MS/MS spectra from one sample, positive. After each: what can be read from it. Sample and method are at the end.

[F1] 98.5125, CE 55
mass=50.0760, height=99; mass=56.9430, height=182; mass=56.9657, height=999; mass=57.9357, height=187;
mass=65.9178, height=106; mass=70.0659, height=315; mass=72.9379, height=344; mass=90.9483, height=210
No annotation. Retention time: 11.1 min.

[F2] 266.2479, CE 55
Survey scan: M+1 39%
mass=55.0551, height=161 [C4H7+]; mass=57.0708, height=108 [C4H9+]; mass=67.0551, height=163 [C5H7+]; mass=69.0707, height=195 [C5H9+];
mass=71.0864, height=52 [C5H11+]; mass=81.0706, height=210 [C6H9+]; mass=83.0862, height=54 [C6H11+]; mass=84.0816, height=82 [C5H10N+];
mass=91.0550, height=53 [C7H7+]; mass=95.0861, height=153 [C7H11+]; mass=96.0449, height=97 [C5H6NO+]; mass=107.0862, height=91 [C8H11+];
mass=108.0814, height=184 [C7H10N+]; mass=109.0653, height=150 [C7H9O+]; mass=109.0889, height=58; mass=109.1017, height=107 [C8H13+];
mass=111.0685, height=111; mass=112.0762, height=142 [C6H10NO+]; mass=122.0969, height=209 [C8H12N+]; mass=124.0761, height=100 [C7H10NO+];
mass=125.0839, height=94; mass=126.0916, height=266 [C7H12NO+]; mass=165.0701, height=249; mass=166.0781, height=59;
mass=234.2234, height=55 [C16H28N+ loss of CH4O]; mass=248.2375, height=74 [C17H30N+ loss of H2O]; mass=260.0092, height=58; mass=266.2480, height=999 [C17H32NO+ precursor]
The ion is C17H32NO+. Retention time: 11.1 min.

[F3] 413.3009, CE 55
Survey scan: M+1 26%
mass=55.0551, height=64 [C4H7+]; mass=69.0707, height=69 [C5H9+]; mass=70.0295, height=207 [C3H4NO+]; mass=83.0862, height=47 [C6H11+];
mass=116.0346, height=999 [C4H6NO3+]; mass=145.0609, height=695 [C5H9N2O3+]; mass=178.0778, height=42; mass=179.0863, height=64 [C14H11+]
The ion is C22H41N2O5+. Class: Carboxylic acids and derivatives. Retention time: 11.1 min.

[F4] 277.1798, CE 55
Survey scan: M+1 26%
mass=55.0550, height=49 [C4H7+]; mass=56.9656, height=83; mass=57.0707, height=544 [C4H9+]; mass=67.0550, height=61 [C5H7+];
mass=69.0707, height=52 [C5H9+]; mass=79.0549, height=105 [C6H7+]; mass=81.0705, height=117 [C6H9+]; mass=91.0547, height=49 [C7H7+];
mass=93.0704, height=106 [C7H9+]; mass=95.0859, height=72 [C7H11+]; mass=105.0703, height=72 [C8H9+]; mass=107.0861, height=43 [C8H11+];
mass=119.0860, height=55 [C9H11+]; mass=123.0445, height=40 [C7H7O2+]; mass=131.0855, height=43 [C10H11+]; mass=159.1170, height=48 [C12H15+];
mass=179.1068, height=524 [C11H15O2+ loss of C6H10O]; mass=197.0124, height=42; mass=217.1583, height=53; mass=219.1382, height=130 [C14H19O2+ loss of C3H6O];
mass=235.1694, height=999 [C15H23O2+ loss of C2H2O]; mass=236.1729, height=82; mass=277.1797, height=41 [C17H25O3+ precursor]
The ion is C17H25O3+. Retention time: 11.1 min.

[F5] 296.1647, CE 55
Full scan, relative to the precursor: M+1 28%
mass=55.0550, height=64 [C4H7+]; mass=56.9656, height=107; mass=57.0707, height=71 [C4H9+]; mass=67.0550, height=138 [C5H7+];
mass=69.0706, height=91 [C5H9+]; mass=71.0862, height=73 [C5H11+]; mass=74.0433, height=48; mass=79.0549, height=95 [C6H7+];
mass=81.0706, height=130 [C6H9+]; mass=82.0659, height=79 [C5H8N+]; mass=83.0864, height=60 [C6H11+]; mass=90.0555, height=62 [C3H8NO2+];
mass=91.0548, height=102 [C7H7+]; mass=93.0702, height=101 [C7H9+]; mass=95.0860, height=79 [C7H11+]; mass=105.0705, height=76 [C8H9+];
mass=118.0866, height=77 [C5H12NO2+]; mass=119.8556, height=48; mass=165.0698, height=95 [C13H9+]; mass=178.0779, height=734 [C14H10+•];
mass=179.0859, height=999 [C14H11+]; mass=179.2034, height=49; mass=179.2187, height=49; mass=180.0890, height=182;
mass=187.9693, height=48; mass=250.2166, height=65; mass=250.2529, height=57; mass=279.7402, height=51
The ion is C19H22NO2+. Retention time: 11.1 min.

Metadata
Organism: Bacteroides fragilis
Mass spectrometer: Thermo Q-Exactive HF
Sample: time: 24 h; method: Fmoc-derivatization-LC-HRMS; strain: ATCC 25285; material: microbial cells; treatment: 13C-labelled inulin tracer; sample source: Bacteroides fragilis cells
Dataset: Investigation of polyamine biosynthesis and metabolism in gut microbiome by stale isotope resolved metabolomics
